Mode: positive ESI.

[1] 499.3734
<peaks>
[81.0698,3]
[84.0808,4]
[97.0898,2]
[102.0912,84] <C5H12NO+>
[116.1068,100] <C6H14NO+>
[123.1166,15] <C9H15+>
[142.1224,4] <C8H16NO+>
[184.1688,4]
[302.1964,5] <C15H28NO5+>
[330.1041,3]
[417.8677,2]
[499.3741,61] <precursor>
</peaks>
Ion C27H51N2O6+, likely [M+H]+ of C27H50N2O6; structure open. Retention time: 156 s.

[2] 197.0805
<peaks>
[81.0697,19] <C6H9+>
[95.0852,2]
[105.0697,4]
[109.0646,23] <C7H9O+ loss of C3H4O3>
[123.0801,2] <C8H11O+ loss of C2H2O3>
[125.0230,3]
[125.0595,2]
[128.1066,2]
[133.0645,7] <C9H9O+ loss of CH2O2 + H2O>
[137.0594,63] <C8H9O2+ loss of C2H4O2>
[138.0629,2]
[139.0387,3]
[139.0751,2]
[142.0496,3]
[151.0750,7] <C9H11O2+ loss of CH2O2>
[153.0906,7]
[156.1015,6]
[161.0592,2] <C10H9O2+ loss of 2 H2O>
[179.0698,3] <C10H11O3+ loss of H2O>
[180.1012,2]
[181.0855,4]
[197.0804,100] <precursor>
</peaks>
Level 3: related to the [M+H]+ ion of Terrein, CCCC1CC(=O)C(=O)C1=O, with +C2H2O (+42.0106 Da). (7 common, 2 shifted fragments) So [M+H]+ of C10H12O4. The link is tentative. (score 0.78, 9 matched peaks). Retention time: 159 s.

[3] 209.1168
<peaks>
[69.0699,15] <C5H9+>
[71.0490,22] <C4H7O+>
[79.0541,15] <C6H7+>
[93.0697,24] <C7H9+>
[105.0697,15] <C8H9+>
[107.0853,37] <C8H11+>
[121.0645,36] <C8H9O+ loss of C4H8O2>
[121.1009,26] <C9H13+ loss of C3H4O3>
[131.0853,100] <C10H11+ loss of C2H6O3>
[137.0597,17] <C8H9O2+ loss of C4H8O>
[139.9876,16]
[145.1009,40] <C11H13+ loss of CH2O2 + H2O>
[149.0231,40]
[149.0596,18] <C9H9O2+ loss of C3H8O>
[149.0958,85] <C10H13O+ loss of C2H4O2>
[151.0386,16] <C8H7O3+ loss of C4H10>
[153.0543,18] <C8H9O3+ loss of C4H8>
[154.0494,14]
[163.1113,36] <C11H15O+ loss of CH2O2>
[167.0698,29] <C9H11O3+ loss of C3H6>
[191.1059,47] <C12H15O2+ loss of H2O>
[209.1155,79] <precursor>
</peaks>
Composition C12H17O3+; not identified further. Retention time: 161 s.

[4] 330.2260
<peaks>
[67.0542,1]
[74.0962,2]
[76.0755,10] <C3H10NO+>
[81.0697,7] <C6H9+>
[84.0806,5] <C5H10N+>
[86.0962,1]
[95.0488,1]
[95.0853,2]
[109.1008,3]
[115.0386,5] <C5H7O3+>
[116.1067,100] <C6H14NO+>
[117.1100,3]
[123.0438,1]
[123.1165,28] <C9H15+>
[133.0493,2]
[141.0541,1]
[142.1223,4]
[198.1848,1]
[233.0415,2]
[267.0157,1]
[313.1043,2]
[330.2265,43] <precursor>
</peaks>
Ion C17H32NO5+, likely [M+H]+ of C17H31NO5; structure open. Likely class: Fatty Acyls. Retention time: 164 s.
Structure candidates for C17H31NO5 [M+H]+, most likely first: COCCN1C(C)(C)CC(OC(=O)CCCC(=O)O)CC1(C)C (in silico) (0.09); COCCN1C(C)(C)CC(OC(=O)CCC(=O)OC)CC1(C)C (in silico) (0.06); none of these (0.85)

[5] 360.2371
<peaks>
[57.0699,2]
[62.0601,6] <C2H8NO+>
[67.0542,4]
[74.0962,3]
[81.0697,12] <C6H9+>
[84.0804,7] <C5H10N+>
[86.0961,4] <C5H12N+>
[95.0853,4] <C7H11+>
[99.0437,2]
[102.0911,40] <C5H12NO+>
[106.0860,13] <C4H12NO2+>
[109.1009,4] <C8H13+>
[115.0389,7] <C5H7O3+>
[123.1165,34] <C9H15+>
[146.1172,100] <C7H16NO2+>
[147.1200,4]
[159.0649,14] <C7H11O4+>
[172.1328,4]
[220.1177,6] <C9H18NO5+>
[228.1941,2]
[260.1485,11] <C12H22NO5+>
[360.2368,76] <precursor>
</peaks>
Ion C18H34NO6+, likely [M+H]+ of C18H33NO6; structure open. Retention time: 165 s.
Structure candidates for C18H33NO6 [M+H]+, most likely first: COC(=O)CCC(=O)OC1CC(C)(C)N(OCC(C)(C)O)C(C)(C)C1 (0.04); CC(C)(O)CON1C(C)(C)CC(OC(=O)CCCC(=O)O)CC1(C)C (0.03); CC1(C)CC(O)CC(C)(C)N1CCOCCOC(=O)CCCC(=O)O (in silico) (0.03); none of these (0.90)

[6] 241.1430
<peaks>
[81.0333,16] <C5H5O+>
[93.0697,14] <C7H9+>
[107.0852,26] <C8H11+>
[117.0696,84] <C9H9+>
[119.0852,27] <C9H11+>
[121.0645,18] <C8H9O+>
[123.0802,17] <C8H11O+>
[135.0802,46] <C9H11O+>
[135.1165,32] <C10H15+>
[137.0958,47] <C9H13O+>
[149.0956,12] <C10H13O+ loss of C3H8O3>
[149.1321,36] <C11H17+ loss of C2H4O4>
[159.1164,25] <C12H15+ loss of CH6O4>
[163.0749,29] <C10H11O2+ loss of C3H10O2>
[177.0909,30] <C11H13O2+ loss of C2H8O2>
[177.1270,100] <C12H17O+ loss of CH2O2 + H2O>
[181.0853,16] <C10H13O3+ loss of C3H8O>
[195.1009,38] <C11H15O3+ loss of C2H6O>
[195.1374,22] <C12H19O2+ loss of CH2O2>
[199.1155,27]
[205.1212,19] <C13H17O2+ loss of 2 H2O>
[223.1318,31] <C13H19O3+ loss of H2O>
</peaks>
Ion C13H21O4+, likely [M+H]+ of C13H20O4; structure open. Retention time: 165 s.

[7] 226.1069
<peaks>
[55.0544,8] <C4H7+>
[80.0493,13] <C5H6N+>
[83.0489,5] <C5H7O+>
[85.0646,4] <C5H9O+>
[101.0595,25] <C5H9O2+>
[108.0441,33] <C6H6NO+>
[120.0805,9] <C8H10N+>
[122.0597,10] <C7H8NO+>
[134.0960,2]
[148.0753,6] <C9H10NO+ loss of C2H6O3>
[149.0958,2]
[150.0910,20] <C9H12NO+ loss of C2H4O3>
[162.0908,10] <C10H12NO+ loss of CH2O2 + H2O>
[165.0883,5]
[167.0699,76] <C9H11O3+ loss of C2H5NO>
[180.1014,100] <C10H14NO2+ loss of CH2O2>
[181.1050,6]
[191.1061,3]
[208.0963,47] <C11H14NO3+ loss of H2O>
[209.0992,3]
[209.1171,2]
[226.1069,2] <precursor>
</peaks>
Ion C11H16NO4+, likely [M+H]+ of C11H15NO4; structure open. Retention time: 165 s.
Structure candidates for C11H15NO4 [M+H]+, most likely first: 5-[2-formyl-5-(hydroxymethyl)pyrrol-1-yl]pentanoic acid, O=Cc1ccc(CO)n1CCCCC(=O)O (in silico) (0.11); none of these (0.89)

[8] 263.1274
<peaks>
[67.0542,12] <C5H7+>
[81.0697,32] <C6H9+>
[93.0697,8] <C7H9+>
[95.0489,9] <C6H7O+>
[95.0853,18] <C7H11+>
[109.1009,13] <C8H13+>
[123.0438,13] <C7H7O2+>
[123.0801,62] <C8H11O+>
[123.1165,12] <C9H15+>
[133.1009,8] <C10H13+>
[141.0544,14] <C7H9O3+>
[157.1008,10] <C12H13+>
[175.1113,17] <C12H15O+ loss of C3H4O3>
[185.0957,23] <C13H13O+ loss of C2H6O3>
[202.1073,6]
[203.1062,60] <C13H15O2+ loss of C2H4O2>
[217.1211,7] <C14H17O2+ loss of CH2O2>
[221.1167,100] <C13H17O3+ loss of C2H2O>
[222.1204,8]
[245.1142,7]
[245.2257,19]
[263.1269,41] <precursor>
</peaks>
Composition C15H19O4+; not identified further. Retention time: 165 s.

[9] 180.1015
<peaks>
[55.0544,9] <C4H7+>
[56.9649,3]
[80.0493,35] <C5H6N+>
[83.0489,5] <C5H7O+ loss of C5H7NO>
[93.0697,7] <C7H9+ loss of C3H5NO2>
[94.0649,4] <C6H8N+ loss of C4H6O2>
[95.0489,2] <C6H7O+ loss of C4H7NO>
[101.0595,17] <C5H9O2+ loss of C5H5N>
[107.0853,4] <C8H11+ loss of C2H3NO2>
[109.0645,2] <C7H9O+ loss of C3H5NO>
[117.0695,2] <C9H9+ loss of CH5NO2>
[120.0441,3] <C7H6NO+ loss of C3H8O>
[120.0805,3] <C8H10N+ loss of C2H4O2>
[121.0645,11] <C8H9O+ loss of C2H5NO>
[122.0724,2]
[123.0437,3] <C7H7O2+ loss of C3H7N>
[134.0960,3] <C9H12N+ loss of CH2O2>
[135.0802,8] <C9H11O+ loss of CH3NO>
[139.0751,3] <C8H11O2+ loss of C2H3N>
[150.0909,27] <C9H12NO+ loss of CH2O>
[163.0748,6] <C10H11O2+ loss of NH3>
[180.1014,100] <precursor>
</peaks>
Composition C10H14NO2+; not identified further. Retention time: 166 s.

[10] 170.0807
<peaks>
[69.0708,11]
[72.0453,8]
[79.0550,9]
[83.0499,8] <C5H7O+ loss of C3H5NO2>
[85.0283,8] <C4H5O2+ loss of C4H7NO>
[86.0972,11] <C5H12N+ loss of C3O3>
[89.0707,14]
[102.0547,10] <C4H8NO2+ loss of C4H4O>
[107.0490,7] <C7H7O+ loss of CH5NO2>
[107.0853,9]
[111.0438,20] <C6H7O2+ loss of C2H5NO>
[123.0438,11] <C7H7O2+ loss of CH5NO>
[125.0594,46] <C7H9O2+ loss of CH3NO>
[125.0957,8]
[128.0704,11] <C6H10NO2+ loss of C2H2O>
[128.9504,11]
[143.0700,32] <C7H11O3+ loss of HCN>
[146.9609,13]
[148.0181,14]
[152.0700,17] <C8H10NO2+ loss of H2O>
[153.0542,62] <C8H9O3+ loss of NH3>
[170.0802,100] <precursor>
</peaks>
Composition C8H12NO3+; not identified further. Retention time: 167 s.

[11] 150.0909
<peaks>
[67.0542,3] <C5H7+ loss of C4H5NO>
[79.0541,5] <C6H7+ loss of C3H5NO>
[80.0493,4] <C5H6N+ loss of C4H6O>
[81.0332,3] <C5H5O+ loss of C4H7N>
[81.0697,5] <C6H9+ loss of C3H3NO>
[84.0555,5]
[91.0540,4] <C7H7+ loss of C2H5NO>
[93.0697,6] <C7H9+ loss of C2H3NO>
[95.0488,4] <C6H7O+ loss of C3H5N>
[95.0853,4] <C7H11+ loss of C2HNO>
[105.0332,3] <C7H5O+ loss of C2H7N>
[105.0697,10] <C8H9+ loss of CH3NO>
[106.0649,19] <C7H8N+ loss of C2H4O>
[107.0853,6] <C8H11+ loss of HNCO>
[109.0646,3] <C7H9O+ loss of C2H3N>
[122.0961,8] <C8H12N+ loss of CO>
[123.0438,3]
[123.0801,7] <C8H11O+ loss of HCN>
[128.0189,4]
[132.0804,3] <C9H10N+ loss of H2O>
[133.0645,3] <C9H9O+ loss of NH3>
[150.0909,100] <precursor>
</peaks>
Composition C9H12NO+; not identified further. Co-elutes with scan 7, which gives this ion as a fragment: possibly formed in the source. Retention time: 167 s.

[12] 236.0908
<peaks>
[114.0548,4] <C5H8NO2+>
[148.0753,6] <C9H10NO+ loss of C3H4O3>
[151.0388,3] <C8H7O3+ loss of C4H7NO>
[153.0655,5]
[158.0599,4] <C10H8NO+ loss of C2H6O3>
[161.0957,3] <C11H13O+ loss of CHNO3>
[162.0901,3] <C10H12NO+ loss of C2H2O3>
[173.0955,3]
[175.0746,6] <C11H11O2+ loss of CH3NO2>
[185.0593,3]
[189.0903,8]
[190.0846,6]
[191.0691,9] <C11H11O3+ loss of CH3NO>
[192.0641,8] <C10H10NO3+ loss of C2H4O>
[192.1009,7] <C11H14NO2+ loss of CO2>
[193.0490,3] <C10H9O4+ loss of C2H5N>
[195.0646,3] <C10H11O4+ loss of C2H3N>
[217.0849,15]
[218.0805,69] <C12H12NO3+ loss of H2O>
[219.0640,8] <C12H11O4+ loss of NH3>
[219.0837,4]
[236.0908,100] <precursor>
</peaks>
Composition C12H14NO4+; not identified further. Retention time: 167 s.

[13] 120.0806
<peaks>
[60.0446,1]
[61.0109,1]
[65.0386,5] <C5H5+ loss of C3H5N>
[78.0372,1]
[79.0540,2] <C6H7+ loss of C2H3N>
[91.0540,5] <C7H7+ loss of CH3N>
[92.0492,38] <C6H6N+ loss of C2H4>
[93.0527,2]
[93.0696,10] <C7H9+ loss of HCN>
[95.0487,1]
[103.0540,19] <C8H7+ loss of NH3>
[104.0571,1]
[110.0598,1]
[120.0805,100] <precursor>
</peaks>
Composition C8H10N+; not identified further. Retention time: 170 s.

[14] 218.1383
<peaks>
[69.0699,4] <C5H9+>
[86.0962,100] <C5H12N+>
[87.0438,12] <C4H7O2+>
[87.0995,4]
[130.0859,5] <C6H12NO2+ loss of C4H8O2>
[132.1016,38] <C6H14NO2+ loss of C4H6O2>
[144.0807,3]
[145.0751,4]
[154.1222,4]
[155.0174,4]
[164.0226,10]
[165.0904,4] <C10H13O2+ loss of 2 H2O + NH3>
[171.1205,4]
[172.0750,8]
[172.1328,58] <C9H18NO2+ loss of CH2O2>
[173.1361,4]
[176.9715,10]
[191.0696,5]
[194.9819,5]
[200.0725,5]
[201.1028,4]
[218.1387,6] <precursor>
</peaks>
Composition C10H20NO4+; not identified further. Likely class: Carboxylic acids and derivatives. Retention time: 170 s.

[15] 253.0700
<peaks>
[102.0911,1]
[120.0570,1]
[125.0594,3]
[129.0179,2]
[149.0594,3]
[151.0386,43] <C8H7O3+>
[152.0419,2]
[161.0592,11] <C10H9O2+ loss of C2H4O4>
[167.0698,6] <C9H11O3+ loss of C3H2O3>
[191.0694,2]
[193.0491,16] <C10H9O4+ loss of C2H4O2>
[217.0488,1]
[235.0595,100] <C12H11O5+ loss of H2O>
[236.0630,7]
[253.0702,3] <precursor>
</peaks>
Ion C12H13O6+, likely [M+H]+ of C12H12O6; structure open. Retention time: 171 s.
Structure candidates for C12H12O6 [M+H]+, most likely first: Cc1cc(O)cc2c1C(=O)CC(O)(CC(=O)O)O2 (in silico) (0.10); 5-(2,4-dihydroxy-6-methylphenyl)-3,5-dioxopentanoic acid, Cc1cc(O)cc(O)c1C(=O)CC(=O)CC(=O)O (0.06); CC1(O)CC(=O)c2c(CC(=O)O)cc(O)cc2O1 (in silico) (0.06); none of these (0.78)

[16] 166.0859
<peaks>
[79.0541,2]
[84.9595,16]
[93.0696,1]
[102.9700,4]
[103.0539,2]
[107.0489,3]
[107.0852,2]
[120.0447,2]
[120.0805,100] <C8H10N+ loss of CH2O2>
[120.9804,2]
[121.0648,1]
[121.0838,6]
[121.1007,1]
[131.0489,4]
[143.9965,2]
[148.0389,1]
[149.0594,4]
[166.0856,5] <precursor>
</peaks>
Composition C9H12NO2+; not identified further. Possibly formed in the source. Retention time: 171 s.

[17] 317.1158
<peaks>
[86.0598,20] <C4H8NO+>
[86.0962,16] <C5H12N+>
[88.0391,16] <C3H6NO2+>
[102.0911,13] <C5H12NO+>
[112.0390,8] <C5H6NO2+>
[116.1067,16] <C6H14NO+>
[123.1164,10] <C9H15+>
[130.0496,9] <C5H8NO3+>
[154.0858,11] <C8H12NO2+>
[156.1015,87] <C8H14NO2+>
[186.0578,17] <C8H12NO2S+>
[188.0735,100] <C8H14NO2S+>
[189.0769,5]
[229.0998,31] <C10H17N2O2S+ loss of C3H4O3>
[258.0786,9] <C11H16NO4S+ loss of C2H5NO>
[271.1101,17] <C12H19N2O3S+ loss of CH2O2>
[272.0801,27]
[275.1053,68] <C11H19N2O4S+ loss of C2H2O>
[276.1080,5]
[290.0905,7]
[299.1045,8] <C13H19N2O4S+ loss of H2O>
[317.1155,19] <precursor>
</peaks>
Ion C13H21N2O5S+, likely [M+H]+ of C13H20N2O5S; structure open. Likely class: Carboxylic acids and derivatives. Retention time: 172 s.

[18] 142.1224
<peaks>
[55.0181,1]
[55.0544,9] <C4H7+ loss of C4H9NO>
[60.0445,100] <C2H6NO+ loss of C6H10>
[61.0478,2]
[72.0807,2]
[81.0695,2]
[83.0490,1]
[83.0853,30] <C6H11+ loss of C2H5NO>
[84.0886,1]
[95.0852,1]
[97.0282,2]
[97.0647,3]
[97.1010,3]
[100.0391,3]
[100.1121,1]
[113.9635,2]
[115.0386,3]
[120.0233,7]
[124.0390,2]
[125.0230,5]
[125.0595,2]
[142.1223,74] <precursor>
</peaks>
Ion C8H16NO+, likely [M+H]+ of C8H15NO; structure open. Retention time: 172 s.
Structure candidates for C8H15NO [M+H]+, most likely first: N-Cyclohexylacetamide, CC(=O)NC1CCCCC1 (0.47); none of these (0.53)

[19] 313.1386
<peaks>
[86.0962,9] <C5H12N+>
[88.0391,46] <C3H6NO2+>
[138.1275,7] <C9H16N+>
[152.1067,12] <C9H14NO+>
[154.0495,6] <C7H8NO3+>
[156.1018,6] <C8H14NO2+>
[178.1221,5] <C11H16NO+>
[180.1014,9] <C10H14NO2+>
[182.1169,5] <C10H16NO2+>
[197.1280,27] <C10H17N2O2+>
[198.1122,48] <C10H16NO3+>
[200.0548,8] <C8H10NO5+>
[209.1281,20] <C11H17N2O2+>
[221.1280,9] <C12H17N2O2+ loss of C2H4O4>
[237.1228,8] <C12H17N2O3+ loss of C2H4O3>
[250.1082,10]
[267.1344,7]
[268.1172,22] <C13H18NO5+ loss of CH3NO>
[285.1447,7] <C13H21N2O5+ loss of CO>
[295.1284,7] <C14H19N2O5+ loss of H2O>
[296.1115,6] <C14H18NO6+ loss of NH3>
[313.1389,100] <precursor>
</peaks>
Composition C14H21N2O6+; not identified further. Likely class: Carboxylic acids and derivatives. Retention time: 172 s.

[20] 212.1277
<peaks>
[57.0700,9] <C4H9+>
[86.0961,2]
[96.0441,2]
[107.0853,3] <C8H11+>
[127.0387,3] <C6H7O3+ loss of C5H11N>
[128.0702,4] <C6H10NO2+ loss of C5H8O>
[129.0543,3] <C6H9O3+ loss of C5H9N>
[135.0802,2]
[139.0387,3] <C7H7O3+ loss of C4H11N>
[140.0338,6] <C6H6NO3+ loss of C5H12>
[152.1066,15] <C9H14NO+ loss of C2H4O2>
[153.0907,2]
[156.0651,7] <C7H10NO3+ loss of C4H8>
[167.1062,9] <C10H15O2+ loss of CH3NO>
[170.0807,6] <C8H12NO3+ loss of C3H6>
[180.1014,60] <C10H14NO2+ loss of CH4O>
[181.1049,4]
[184.1327,3] <C10H18NO2+ loss of CO>
[185.1169,6] <C10H17O3+ loss of HCN>
[194.1170,4] <C11H16NO2+ loss of H2O>
[195.1013,2]
[212.1275,100] <precursor>
</peaks>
Composition C11H18NO3+; not identified further. Retention time: 173 s.

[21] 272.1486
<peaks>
[99.0438,14] <C5H7O2+>
[128.0702,7]
[131.0851,11] <C10H11+>
[145.1007,13] <C11H13+>
[147.1163,8] <C11H15+>
[149.0956,9] <C10H13O+>
[159.0800,13] <C11H11O+>
[163.0724,8]
[163.1112,9] <C11H15O+>
[165.0884,8]
[166.0575,11]
[173.0956,64] <C12H13O+ loss of CH9NO4>
[177.0904,12] <C11H13O2+ loss of C2H9NO3>
[191.1061,100] <C12H15O2+ loss of CH7NO3>
[192.1094,7]
[201.0905,27] <C13H13O2+ loss of H9NO3>
[209.1166,77] <C12H17O3+ loss of CH5NO2>
[219.1009,60] <C13H15O3+ loss of 2 H2O + NH3>
[226.1067,60] <C11H16NO4+ loss of C2H6O>
[237.1114,41] <C13H17O4+ loss of H2O + NH3>
[244.1172,53] <C11H18NO5+ loss of C2H4>
[255.1219,57] <C13H19O5+ loss of NH3>
</peaks>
Composition C13H22NO5+; not identified further. Retention time: 176 s.

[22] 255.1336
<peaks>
[99.0438,4] <C5H7O2+>
[131.0852,4] <C10H11+>
[142.0495,7] <C6H8NO3+>
[145.1008,5] <C11H13+>
[150.1274,4] <C10H16N+>
[163.1112,4] <C11H15O+ loss of CH4N2O3>
[173.0957,16]
[177.0905,6] <C11H13O2+ loss of CH6N2O2>
[180.1014,6] <C10H14NO2+ loss of C2H5NO2>
[182.1170,6] <C10H16NO2+ loss of C2H3NO2>
[191.1061,31]
[198.0630,6] <C8H10N2O4+•>
[198.1120,21] <C10H16NO3+ loss of C2H3NO>
[201.0905,5]
[209.1159,10]
[209.1296,8]
[210.1118,46] <C11H16NO3+ loss of CH3NO>
[219.1010,15]
[227.1384,14] <C11H19N2O3+ loss of CO>
[237.1110,9]
[238.1067,14] <C12H16NO4+ loss of NH3>
[255.1335,100] <precursor>
</peaks>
Ion C12H19N2O4+, likely [M+H]+ of C12H18N2O4; structure open. Retention time: 178 s.

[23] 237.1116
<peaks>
[99.0438,12] <C5H7O2+>
[105.0696,5] <C8H9+>
[119.0853,5] <C9H11+>
[131.0852,25] <C10H11+>
[133.1008,4] <C10H13+>
[145.1008,38] <C11H13+ loss of C2H4O4>
[147.1163,4] <C11H15+ loss of C2H2O4>
[149.0957,12] <C10H13O+ loss of C3H4O3>
[152.0421,5]
[159.0800,24] <C11H11O+ loss of C2H6O3>
[163.1113,25] <C11H15O+ loss of C2H2O3>
[173.0956,100] <C12H13O+ loss of CH2O2 + H2O>
[174.0992,6]
[175.1112,4] <C12H15O+ loss of CH2O3>
[177.0905,19] <C11H13O2+ loss of C2H4O2>
[191.1061,93] <C12H15O2+ loss of CH2O2>
[192.1114,5]
[201.0905,22] <C13H13O2+ loss of 2 H2O>
[209.1165,17] <C12H17O3+ loss of CO>
[219.0681,6]
[219.1009,43] <C13H15O3+ loss of H2O>
[237.1122,9] <precursor>
</peaks>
Composition C13H17O4+; not identified further. Retention time: 178 s.

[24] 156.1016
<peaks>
[55.0180,2]
[55.0544,5] <C4H7+>
[56.9649,2]
[57.0700,2]
[58.0653,14] <C3H8N+ loss of C5H6O2>
[67.0542,3]
[69.0698,15] <C5H9+ loss of C3H5NO2>
[81.0697,2]
[83.0853,19] <C6H11+ loss of C2H3NO2>
[85.1009,5] <C6H13+ loss of C2HNO2>
[86.0962,17] <C5H12N+ loss of C3H2O2>
[93.0697,2]
[95.0489,2]
[95.0853,2]
[97.0281,3]
[97.0646,7] <C6H9O+ loss of C2H5NO>
[109.1009,2]
[111.0801,9] <C7H11O+ loss of CH3NO>
[128.1066,100] <C7H14NO+ loss of CO>
[129.1101,5]
[139.0750,3]
[156.1015,49] <precursor>
</peaks>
Ion C8H14NO2+, likely [M+H]+ of C8H13NO2; structure open. Retention time: 179 s.
Structure candidates for C8H13NO2 [M+H]+, most likely first: Bemegride, CCC1(C)CC(=O)NC(=O)C1 (0.09); 3-hydroxy-2-(2-methylpropyl)-1,2-dihydropyrrol-5-one, CC(C)CC1NC(=O)C=C1O (0.09); 3-butan-2-ylpyrrolidine-2,5-dione, CCC(C)C1CC(=O)NC1=O (0.09); none of these (0.73)

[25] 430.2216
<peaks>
[68.9973,14] <C3HO2+>
[84.0441,30] <C4H6NO+>
[102.0546,38] <C4H8NO2+>
[119.0852,14] <C9H11+>
[152.0339,39] <C7H6NO3+>
[152.0701,22] <C8H10NO2+>
[159.1165,17] <C12H15+>
[170.0445,24] <C7H8NO4+>
[170.1172,25] <C9H16NO2+>
[175.1117,16] <C12H15O+>
[178.0858,19] <C10H12NO2+>
[187.1116,47] <C13H15O+>
[188.0550,36] <C7H10NO5+>
[196.0967,37] <C10H14NO3+>
[201.1269,36] <C14H17O+>
[214.1070,55] <C10H16NO4+>
[215.1793,18] <C16H23+>
[225.1633,20] <C17H21+>
[243.1738,100] <C17H23O+>
[388.1730,26]
[412.2847,31]
[430.2231,15] <precursor>
</peaks>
Composition C24H32NO6+; not identified further. Retention time: 182 s.

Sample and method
Source: Alternaria
Acquired on: Q Exactive
Extract: ethyl acetate
Method: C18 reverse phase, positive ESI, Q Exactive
Material: fungal culture extract
Time: 3 weeks
Dataset: Chemical and Genetic Fungal Diversity
